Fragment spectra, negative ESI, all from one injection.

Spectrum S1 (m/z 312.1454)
152.0717 (100) (C8H10NO2- (loss of C7H12O4)); 294.1348 (80) (C15H20NO5- (loss of H2O)); 250.1448 (71) (C14H20NO3- (loss of CH2O3)); 282.1346 (56) (C14H20NO5- (loss of CH2O)); 232.1340 (54); 188.1445 (42) (C13H18N- (loss of C2H4O6)); 124.0768 (38) (C7H10NO- (loss of C8H12O5)); 151.0762 (28) (C9H11O2- (loss of C6H11NO4)); 194.1190 (22) (C11H16NO2- (loss of C4H6O4)); 59.0138 (17) (C2H3O2-); 123.0327 (17) (C6H5NO2-•); 238.1092 (12) (C12H16NO4- (loss of C3H6O2)); 312.1461 (12) (precursor); 206.1181 (10)
Ion formula C15H22NO6-; adduct and structure open. Collision energy 27.5.

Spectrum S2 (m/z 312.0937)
61.9883 (100); 59.0139 (4) (C2H3O2-)
Formula only (level 4): ion C10H18NO10-; adduct uncertain. Collision energy 27.5.

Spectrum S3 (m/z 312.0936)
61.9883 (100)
Precursor ion composition C10H18NO10-; no structure assigned. Collision energy 27.5.

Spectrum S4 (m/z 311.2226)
311.2226 (100) (precursor); 195.1389 (10) (C12H19O2- (loss of C6H12O2)); 293.2124 (7) (C18H29O3- (loss of H2O)); 167.1444 (3) (C11H19O- (loss of C7H12O3)); 183.1386 (3); 211.1342 (1) (C12H19O3- (loss of C6H12O)); 113.0968 (1) (C7H13O- (loss of C11H18O3)); 213.1492 (1); 115.0768 (1) (C6H11O2- (loss of C12H20O2)); 294.2153 (1); 265.2173 (1) (C17H29O2- (loss of CH2O2)); 127.0762 (1) (C7H11O2- (loss of C11H20O2)); 196.1423 (1); 273.9037 (1)
Ion formula C18H31O4-; adduct and structure open. Likely class: Fatty Acyls. Collision energy 27.5.

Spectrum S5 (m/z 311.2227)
311.2227 (100) (precursor); 211.1338 (19) (C12H19O3- (loss of C6H12O)); 293.2126 (19) (C18H29O3- (loss of H2O)); 197.1183 (16) (C11H17O3- (loss of C7H14O)); 129.0921 (9) (C7H13O2- (loss of C11H18O2)); 199.1337 (7) (C11H19O3- (loss of C7H12O)); 181.1237 (5) (C11H17O2- (loss of C7H14O2)); 113.0973 (4) (C7H13O- (loss of C11H18O3)); 169.1229 (4); 99.0817 (3) (C6H11O-); 193.1231 (3) (C12H17O2- (loss of C6H14O2)); 212.1368 (2); 294.2152 (2); 183.1394 (2) (C11H19O2- (loss of C7H12O2))
Ion formula C18H31O4-; adduct and structure open. Collision energy 27.5.

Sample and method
Source given for the study: Sedum alfredii
Instrument: Q Exactive
Data set: Reference metabolome of Sedum alfredii, several tissues, redundant spectra removed
